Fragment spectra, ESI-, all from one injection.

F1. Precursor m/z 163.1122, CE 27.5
58.0152 ... 1,
60.0358 ... 1,
61.9884 ... 6,
116.9208 ... 10,
117.9192 ... 2,
119.0504 ... 26 "C8H7O-",
120.0535 ... 2,
163.1130 ... 100 "precursor"
ID: Ion formula C11H15O-; adduct and structure open. Confidence 0.91.

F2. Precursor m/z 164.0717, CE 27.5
72.0091 ... 40 "C2H2NO2-",
91.0555 ... 4 "C7H7- from *Cc1ccccc1",
103.0555 ... 2 "C8H7-",
119.0504 ... 2 "C8H7O-",
120.0534 ... 3,
121.0295 ... 1 "C7H5O2-",
147.0453 ... 100 "C9H7O2-",
148.0488 ... 5,
164.0717 ... 46 "precursor"
ID: Neutral formula C9H11NO2 ([M-H]-); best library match Phenylalanine, SMILES NC(Cc1ccccc1)C(=O)O. Belongs to Organic acids and derivatives > Carboxylic acids and derivatives. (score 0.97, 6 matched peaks).

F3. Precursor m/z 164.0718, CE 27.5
72.0090 ... 1 "C2H2NO2-",
72.9932 ... 1,
77.0399 ... 1,
80.0507 ... 3 "C5H6N-",
92.0509 ... 2 "C6H6N-",
93.0347 ... 2 "C6H5O-",
108.0820 ... 2 "C7H10N-",
119.0505 ... 4 "C8H7O-",
120.0456 ... 4 "C7H6NO-",
120.0538 ... 16,
121.0296 ... 27 "C7H5O2-",
121.0535 ... 4 "C7H7NO-•",
136.0405 ... 3 "C7H6NO2-",
136.0769 ... 16 "C8H10NO-",
137.0250 ... 2,
137.0484 ... 3,
147.0453 ... 7 "C9H7O2-",
149.0101 ... 1,
149.0481 ... 4 "C8H7NO2-•",
150.0324 ... 1,
153.0427 ... 2,
164.0717 ... 100 "precursor"
ID: Likely formula C9H11NO2 ([M-H]-, ion C9H10NO2-). Confidence 0.96.

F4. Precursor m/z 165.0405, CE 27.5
55.0187 ... 4,
59.0139 ... 7 "C2H3O2-",
61.9883 ... 15,
63.9925 ... 1,
71.0140 ... 5 "C3H3O2-",
72.9931 ... 11 "C2HO3-",
75.0088 ... 100 "C2H3O3-",
80.9168 ... 2,
85.0298 ... 2,
87.0088 ... 34 "C3H3O3-",
89.0244 ... 4,
99.0089 ... 3,
101.0245 ... 1,
105.0194 ... 51 "C3H5O4-",
106.0227 ... 1,
108.9374 ... 8,
117.0193 ... 2,
121.0296 ... 2,
129.0195 ... 11 "C5H5O4-",
137.0239 ... 1,
147.0298 ... 5 "C5H7O5-",
165.0405 ... 44 "precursor"
ID: Ion formula C5H9O6-; adduct and structure open. Likely class: Organooxygen compounds. Confidence 1.00.

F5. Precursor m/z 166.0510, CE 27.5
69.0094 ... 2,
92.0507 ... 4 "C6H6N-",
94.0299 ... 3,
96.0205 ... 3,
97.0042 ... 2,
108.0218 ... 2,
108.0456 ... 100 "C6H6NO-",
109.0490 ... 3,
120.0455 ... 6 "C7H6NO-",
122.0250 ... 1,
122.0331 ... 2,
122.0613 ... 4 "C7H8NO-",
123.0082 ... 2,
123.0316 ... 2,
123.0452 ... 3,
124.0154 ... 14,
136.0405 ... 12 "C7H6NO2-",
138.0562 ... 100 "C7H8NO2-",
139.0595 ... 4,
152.0120 ... 4,
152.0356 ... 2,
166.0510 ... 50 "precursor"
ID: Ion formula C8H8NO3-; adduct and structure open. Confidence 1.00.

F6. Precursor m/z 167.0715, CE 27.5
69.0346 ... 26 "C4H5O-",
69.8989 ... 11,
83.0502 ... 16 "C5H7O-",
93.0347 ... 33 "C6H5O-",
95.0503 ... 16 "C6H7O-",
97.0660 ... 17 "C6H9O-",
98.0374 ... 13,
107.0503 ... 100 "C7H7O-",
108.0219 ... 22 "C6H4O2-•",
109.0660 ... 18 "C7H9O-",
111.0816 ... 53 "C7H11O-",
121.0660 ... 22 "C8H9O-",
123.0453 ... 44 "C7H7O2-",
123.0817 ... 10 "C8H11O-",
124.0166 ... 21 "C6H4O3-•",
135.0452 ... 31 "C8H7O2-",
137.0244 ... 18 "C7H5O3-",
139.0766 ... 96 "C8H11O2-",
149.0609 ... 46 "C9H9O2-",
152.0117 ... 34,
152.0478 ... 13 "C8H8O3-•",
167.0716 ... 76 "precursor"
ID: Ion formula C9H11O3-; adduct and structure open. Confidence 1.00.

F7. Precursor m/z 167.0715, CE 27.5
69.0347 ... 13 "C4H5O-",
85.0297 ... 10 "C4H5O2-",
95.0140 ... 9 "C5H3O2-",
95.0503 ... 16 "C6H7O-",
97.0297 ... 14 "C5H5O2-",
97.0660 ... 19 "C6H9O-",
98.0374 ... 10,
108.0218 ... 28 "C6H4O2-•",
109.0660 ... 14 "C7H9O-",
110.0375 ... 9,
111.0817 ... 50 "C7H11O-",
112.0167 ... 25 "C5H4O3-•",
121.0662 ... 24 "C8H9O-",
123.0090 ... 11,
123.0454 ... 58 "C7H7O2-",
123.0818 ... 11 "C8H11O-",
124.0166 ... 48 "C6H4O3-•",
139.0407 ... 14 "C7H7O3-",
139.0766 ... 100 "C8H11O2-",
149.0608 ... 68 "C9H9O2-",
152.0116 ... 47,
167.0716 ... 65 "precursor"
ID: Ion formula C9H11O3-; adduct and structure open. Confidence 1.00.

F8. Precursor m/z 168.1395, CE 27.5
58.0298 ... 100 "C2H4NO-",
69.9005 ... 2,
122.8945 ... 3,
125.0247 ... 4,
168.1392 ... 9 "precursor"
ID: Likely formula C10H19NO ([M-H]-, ion C10H18NO-). Confidence 0.98.

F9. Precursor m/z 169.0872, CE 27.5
57.0344 ... 4 "C3H5O-",
59.0137 ... 8 "C2H3O2-",
61.9884 ... 12,
69.0346 ... 18 "C4H5O-",
71.0138 ... 6 "C3H3O2-",
81.0347 ... 6 "C5H5O-",
83.0140 ... 5 "C4H3O2-",
95.0504 ... 10 "C6H7O-",
96.9931 ... 4,
97.0296 ... 10 "C5H5O2-",
97.0659 ... 6 "C6H9O-",
97.9314 ... 5,
122.8943 ... 64,
123.0818 ... 11 "C8H11O-",
125.0245 ... 96 "C6H5O3-",
125.0610 ... 9 "C7H9O2-",
125.0973 ... 70 "C8H13O-",
128.0718 ... 5,
134.8650 ... 4,
141.0925 ... 17 "C8H13O2-",
151.0765 ... 16 "C9H11O2-",
169.0870 ... 100 "precursor"
ID: Ion formula C9H13O3-; adduct and structure open. Confidence 1.00.

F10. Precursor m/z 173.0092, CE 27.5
53.0030 ... 2 "C3HO-",
55.0189 ... 10 "C3H3O-",
59.0138 ... 3 "C2H3O2- acetate or sugar cross-ring ion",
68.9982 ... 2 "C3HO2-",
69.9143 ... 3,
71.0138 ... 100 "C3H3O2-",
72.9931 ... 3 "C2HO3-",
73.0295 ... 5 "C3H5O2-",
80.9982 ... 2 "C4HO2-",
83.0140 ... 6 "C4H3O2-",
85.0295 ... 6 "C4H5O2-",
87.0087 ... 2 "C3H3O3-",
96.9934 ... 4,
99.0088 ... 37 "C4H3O3-",
111.0089 ... 11 "C5H3O3-",
112.9881 ... 8 "C4HO4- from *C1OC(=O)C(=O)C1=O",
115.0038 ... 4 "C4H3O4-",
124.9881 ... 32,
129.0194 ... 2 "C5H5O4-",
131.0829 ... 2,
142.9987 ... 52 "C5H3O5-",
173.0091 ... 15 "precursor"
ID: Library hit: Dehydroascorbic acid; C6H6O6; [M-H]-; O=C1OC(C(O)CO)C(=O)C1=O. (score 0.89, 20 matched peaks).

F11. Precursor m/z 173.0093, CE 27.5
55.0188 ... 8 "C3H3O-",
57.0345 ... 3 "C3H5O-",
59.0138 ... 2 "C2H3O2- acetate or sugar cross-ring ion",
61.9884 ... 3,
68.9982 ... 3 "C3HO2-",
71.0139 ... 100 "C3H3O2-",
72.9932 ... 3 "C2HO3-",
73.0295 ... 5 "C3H5O2-",
80.9984 ... 1 "C4HO2-",
83.0140 ... 8 "C4H3O2-",
85.0295 ... 19 "C4H5O2-",
93.0346 ... 4,
96.9932 ... 4 "C4HO3-",
99.0089 ... 38 "C4H3O3-",
111.0089 ... 6 "C5H3O3-",
112.9883 ... 7 "C4HO4- from *C1OC(=O)C(=O)C1=O",
115.0039 ... 2 "C4H3O4-",
124.9882 ... 33,
129.0194 ... 4 "C5H5O4-",
131.0830 ... 3,
142.9987 ... 52 "C5H3O5-",
173.0091 ... 15 "precursor"
ID: [M-H]-, C6H6O6, O=C1OC(C(O)CO)C(=O)C1=O, Dehydroascorbic acid [level 2] Stereochemistry is not determined. Compound class: Organoheterocyclic compounds > Lactones. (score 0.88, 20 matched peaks).

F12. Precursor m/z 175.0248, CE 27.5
58.0059 ... 1,
59.0138 ... 28 "C2H3O2-",
71.0139 ... 40 "C3H3O2-",
72.9932 ... 5 "C2HO3-",
73.0295 ... 3 "C3H5O2-",
83.0139 ... 2 "C4H3O2-",
85.0297 ... 4 "C4H5O2-",
87.0088 ... 89 "C3H3O3-",
88.0123 ... 2,
99.0089 ... 1 "C4H3O3-",
101.0248 ... 1,
112.9881 ... 2 "C4HO4-",
113.0608 ... 1,
115.0038 ... 100 "C4H3O4-",
115.0403 ... 2,
116.0074 ... 2,
124.9882 ... 1,
127.0041 ... 1 "C5H3O4-",
147.0449 ... 1,
175.0252 ... 25 "precursor"
ID: [M-H]-, C6H8O6, OC1=C(O)C(C(O)CO)OC1=O, Ascorbic acid [level 2] The isomer OCC(O)c1oc(O)c(O)c1O fits about as well. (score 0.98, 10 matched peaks).

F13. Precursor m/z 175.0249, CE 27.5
57.9756 ... 4,
58.0059 ... 2,
59.0138 ... 28 "C2H3O2-",
71.0139 ... 38 "C3H3O2-",
72.9931 ... 4 "C2HO3-",
73.0295 ... 2 "C3H5O2-",
83.0138 ... 1 "C4H3O2-",
85.0296 ... 3 "C4H5O2-",
87.0088 ... 94 "C3H3O3-",
99.0088 ... 1 "C4H3O3-",
112.9882 ... 2 "C4HO4-",
113.0243 ... 1 "C5H5O3-",
115.0038 ... 100 "C4H3O4-",
116.0070 ... 2,
127.0036 ... 2 "C5H3O4-",
175.0248 ... 24 "precursor"
ID: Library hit: Ascorbic acid; C6H8O6; [M-H]-; O=C1OC(C(O)CO)C(O)=C1O. The isomer OCC(O)c1oc(O)c(O)c1O fits about as well. (Organoheterocyclic compounds > Dihydrofurans). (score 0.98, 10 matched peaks).

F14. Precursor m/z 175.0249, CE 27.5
59.0138 ... 99 "C2H3O2-",
68.9979 ... 15 "C3HO2-",
71.0138 ... 76 "C3H3O2-",
72.9931 ... 9 "C2HO3-",
75.0089 ... 7 "C2H3O3-",
86.0006 ... 12,
87.0089 ... 65 "C3H3O3-",
87.8855 ... 8,
100.9882 ... 100 "C3HO4-",
101.0244 ... 15 "C4H5O3-",
115.0037 ... 95 "C4H3O4-",
115.0397 ... 10,
124.9878 ... 20,
127.9752 ... 94 "C4O5-•",
142.9984 ... 16 "C5H3O5-",
148.9860 ... 15,
175.0248 ... 21 "precursor"
ID: Ion formula C6H7O6-; adduct and structure open. Confidence 0.99.

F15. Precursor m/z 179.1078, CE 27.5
59.0138 ... 15 "C2H3O2-",
69.0344 ... 4,
71.0139 ... 12 "C3H3O2-",
73.0293 ... 11 "C3H5O2-",
83.0439 ... 3,
85.0295 ... 13 "C4H5O2-",
87.0089 ... 52,
89.0244 ... 4,
97.0297 ... 5 "C5H5O2-",
99.0088 ... 14,
107.0138 ... 7,
107.0498 ... 4,
117.0191 ... 6,
125.0247 ... 7,
134.0375 ... 7,
135.0453 ... 100 "C8H7O2-",
135.1179 ... 5 "C10H15-",
151.0035 ... 5,
161.0457 ... 31,
164.0122 ... 5,
179.1078 ... 20 "precursor"
ID: Ion formula C11H15O2-; adduct and structure open. Confidence 0.93.

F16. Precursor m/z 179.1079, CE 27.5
59.0138 ... 14 "C2H3O2-",
69.0345 ... 5 "C4H5O-",
71.0139 ... 22 "C3H3O2-",
73.0295 ... 10 "C3H5O2-",
83.0139 ... 7 "C4H3O2-",
85.0296 ... 14 "C4H5O2-",
87.0088 ... 68,
89.0243 ... 4,
97.0297 ... 6 "C5H5O2-",
99.0089 ... 16,
101.0245 ... 8,
107.0141 ... 7,
109.0292 ... 5 "C6H5O2-",
117.0195 ... 11,
125.0247 ... 9,
134.0383 ... 8,
135.0455 ... 100 "C8H7O2-",
141.0193 ... 6,
151.0042 ... 6,
161.0457 ... 36,
164.0120 ... 7,
179.1079 ... 6 "precursor"
ID: Ion formula C11H15O2-; adduct and structure open. Confidence 0.93.

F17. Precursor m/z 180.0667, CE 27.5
64.0507 ... 1,
72.0091 ... 41 "C2H2NO2-",
74.0248 ... 4 "C2H4NO2- glycinate",
93.0347 ... 30 "C6H5O- from *c1ccc(O)cc1",
106.0425 ... 4,
107.0504 ... 3 "C7H7O- from *Cc1ccc(O)cc1",
119.0503 ... 83 "C8H7O-",
120.0538 ... 1,
134.0615 ... 3 "C8H8NO-",
135.0449 ... 2,
136.0490 ... 8,
136.0757 ... 1,
162.0562 ... 1 "C9H8NO2-",
163.0402 ... 98 "C9H7O3-",
164.0436 ... 5,
180.0667 ... 100 "precursor"
ID: Tyrosine, C9H11NO3, [M-H]-, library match (level 2). SMILES NC(Cc1ccc(O)cc1)C(=O)O. Belongs to Carboxylic acids and derivatives. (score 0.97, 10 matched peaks).

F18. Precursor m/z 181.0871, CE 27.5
59.0139 ... 10 "C2H3O2-",
61.9884 ... 26,
71.0139 ... 66 "C3H3O2-",
83.0139 ... 9 "C4H3O2-",
83.0503 ... 11 "C5H7O-",
93.0347 ... 21 "C6H5O-",
95.0504 ... 10 "C6H7O-",
96.9601 ... 10,
97.0659 ... 16 "C6H9O-",
107.0505 ... 18 "C7H7O-",
109.0660 ... 9 "C7H9O-",
117.0712 ... 7 "C9H9-",
119.0868 ... 17 "C9H11-",
123.0817 ... 80 "C8H11O-",
135.0818 ... 18 "C9H11O-",
137.0973 ... 41 "C9H13O-",
145.0658 ... 13 "C10H9O-",
151.0038 ... 8,
153.0921 ... 21 "C9H13O2-",
163.0766 ... 58 "C10H11O2-",
166.0272 ... 18,
181.0870 ... 100 "precursor"
ID: Ion formula C10H13O3-; adduct and structure open. Confidence 1.00.

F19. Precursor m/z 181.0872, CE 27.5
57.0344 ... 2 "C3H5O-",
59.0138 ... 37 "C2H3O2-",
65.0032 ... 2 "C4HO-",
71.0139 ... 3 "C3H3O2-",
80.0268 ... 3,
81.0345 ... 4 "C5H5O-",
83.0139 ... 16 "C4H3O2-",
83.0503 ... 41 "C5H7O-",
89.0245 ... 2 "C3H5O3-",
93.0346 ... 6 "C6H5O-",
95.0504 ... 5 "C6H7O-",
97.0660 ... 14 "C6H9O-",
109.0293 ... 3 "C6H5O2-",
109.0660 ... 9 "C7H9O-",
123.0088 ... 2,
135.0817 ... 34 "C9H11O-",
137.0246 ... 2 "C7H5O3-",
137.0973 ... 23 "C9H13O-",
151.0037 ... 6,
163.0764 ... 3 "C10H11O2-",
166.0270 ... 9,
181.0871 ... 100 "precursor"
ID: Ion formula C10H13O3-; adduct and structure open. Confidence 0.99.

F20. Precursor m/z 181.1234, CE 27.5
59.0139 ... 10 "C2H3O2-",
65.0033 ... 3 "C4HO-",
71.0138 ... 5 "C3H3O2-",
73.0295 ... 77 "C3H5O2-",
83.0503 ... 4 "C5H7O-",
89.0247 ... 3,
93.0346 ... 17 "C6H5O-",
95.0501 ... 3 "C6H7O-",
101.0245 ... 3,
108.0810 ... 2,
109.0297 ... 5 "C6H5O2-",
109.0665 ... 3,
113.0608 ... 2,
121.0295 ... 2,
123.0086 ... 3,
135.0816 ... 2,
137.0245 ... 4,
137.0970 ... 3 "C9H13O-",
151.0036 ... 12,
163.1127 ... 13 "C11H15O-",
166.0271 ... 23,
181.1234 ... 100 "precursor"
ID: Ion formula C11H17O2-; adduct and structure open. Confidence 1.00.

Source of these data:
Study organism: Raphanus sativus
Instrument: Q Exactive
Dataset: Reference metabolome of Raphanus sativus, several tissues, redundant spectra removed
